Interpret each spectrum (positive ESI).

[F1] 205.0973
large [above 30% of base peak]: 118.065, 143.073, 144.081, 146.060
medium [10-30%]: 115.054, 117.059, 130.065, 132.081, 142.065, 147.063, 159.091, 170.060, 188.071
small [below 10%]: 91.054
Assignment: [M+H]+ of Tryptophan (C11H12N2O2); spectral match. NC(Cc1c[nH]c2ccccc12)C(=O)O. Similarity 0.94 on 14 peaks. Elutes at 1.0 min.
Peaks:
- 91.054: C7H7+
- 115.054: C9H7+ (C2H6N2O2 lost)
- 118.065: C8H8N+ (piece *c1c[nH]c2ccccc12)
- 130.065: C9H8N+ indolylmethyl (quinolinium)
- 132.081: C9H10N+ (piece *Cc1c[nH]c2ccccc12)
- 142.065: C10H8N+ (CH5NO2 lost)
- 143.073: C10H9N+•
- 144.081: C10H10N+ (CH3NO2 lost)
- 146.060: C9H8NO+ (C2H5NO lost)
- 159.091: C10H11N2+ tryptophan immonium
- 170.060: C11H8NO+ (H2O + NH3 lost)
- 188.071: C11H10NO2+ (NH3 lost)

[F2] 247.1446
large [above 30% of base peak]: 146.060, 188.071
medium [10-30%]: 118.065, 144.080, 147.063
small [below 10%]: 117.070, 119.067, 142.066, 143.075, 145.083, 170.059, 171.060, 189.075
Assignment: Ion formula C14H19N2O2+; adduct and structure open. Likely class: Carboxylic acids and derivatives. Elutes at 1.5 min.
Peaks:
- 117.070: C9H9+
- 118.065: C8H8N+
- 142.066: C10H8N+
- 144.080: C10H10N+
- 146.060: C9H8NO+
- 188.071: C11H10NO2+ (C3H9N lost)

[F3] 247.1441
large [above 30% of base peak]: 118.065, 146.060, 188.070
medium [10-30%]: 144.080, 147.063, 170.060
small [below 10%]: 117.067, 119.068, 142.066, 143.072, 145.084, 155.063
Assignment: Ion formula C14H19N2O2+; adduct and structure open. Likely class: Carboxylic acids and derivatives. Elutes at 1.5 min.
Peaks:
- 118.065: C8H8N+
- 142.066: C10H8N+
- 144.080: C10H10N+
- 146.060: C9H8NO+
- 170.060: C11H8NO+ (C3H11NO lost)
- 188.070: C11H10NO2+ (C3H9N lost)

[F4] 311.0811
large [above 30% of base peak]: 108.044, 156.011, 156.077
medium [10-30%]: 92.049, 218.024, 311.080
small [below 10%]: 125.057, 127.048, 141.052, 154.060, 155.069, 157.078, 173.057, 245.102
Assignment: Level 2: Sulfadimethoxine | C12H14N4O4S | [M+H]+ | COc1cc(NS(=O)(=O)c2ccc(N)cc2)nc(OC)n1 Ambiguous: Sulfadoxine (COc1ncnc(NS(=O)(=O)c2ccc(N)cc2)c1OC) fits too. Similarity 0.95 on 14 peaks. Elutes at 4.4 min.
Peaks:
- 92.049: C6H6N+
- 108.044: C6H6NO+
- 156.011: C6H6NO2S+
- 156.077: C6H10N3O2+
- 218.024: C6H8N3O4S+ (C6H7N lost)
- 311.080: C12H15N4O4S+ precursor

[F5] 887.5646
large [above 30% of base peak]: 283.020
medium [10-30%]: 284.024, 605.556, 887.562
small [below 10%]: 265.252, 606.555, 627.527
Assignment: C45H85NaO13P+; most likely C45H85O13P as [M+Na]+. No structure assigned. Likely class: Glycerophospholipids. Elutes at 7.9 min.
Peaks:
- 265.252: C18H33O+
- 283.020: C6H13NaO9P+
- 887.562: C45H85NaO13P+ precursor

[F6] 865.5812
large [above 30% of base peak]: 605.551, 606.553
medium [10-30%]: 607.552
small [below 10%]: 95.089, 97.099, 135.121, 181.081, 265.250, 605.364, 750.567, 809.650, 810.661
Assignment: C45H86O13P+; most likely C45H85O13P as [M+H]+. No structure assigned. Elutes at 8.1 min.
Peaks:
- 605.551: C39H73O4+

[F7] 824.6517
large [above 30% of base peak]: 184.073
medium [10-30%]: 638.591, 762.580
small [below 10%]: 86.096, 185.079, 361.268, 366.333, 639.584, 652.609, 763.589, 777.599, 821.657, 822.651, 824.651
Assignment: ether phosphatidylcholine; PC O-40:4; C48H90NO7P; [M+H]+. Elutes at 8.2 min.
Peaks:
- 86.096: C5H12N+
- 184.073: C5H15NO4P+
- 639.584: C40H80O3P+
- 762.580: C45H81NO6P+ (C3H10O lost)
- 824.651: C48H91NO7P+ precursor

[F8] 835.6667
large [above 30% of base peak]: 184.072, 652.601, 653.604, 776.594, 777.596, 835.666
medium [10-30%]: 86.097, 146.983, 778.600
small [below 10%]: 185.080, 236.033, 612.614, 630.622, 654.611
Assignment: [M+Na]+ of SM 42:2;O2, C47H93N2O6P. Elutes at 8.5 min.
Peaks:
- 86.097: C5H12N+
- 146.983: C2H5NaO4P+
- 776.594: C44H84NNaO6P+ (C3H9N lost)
- 835.666: C47H93N2NaO6P+ precursor

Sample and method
Organism: Homo sapiens
Acquired on: maXis
Preparation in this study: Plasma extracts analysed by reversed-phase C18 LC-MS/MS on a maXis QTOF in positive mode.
Sample metadata: method: C18 reversed phase, positive mode, maXis QTOF; material: blood plasma
Project: ONR - Human-Plasma - QTOF
Tags: human, plasma
Repository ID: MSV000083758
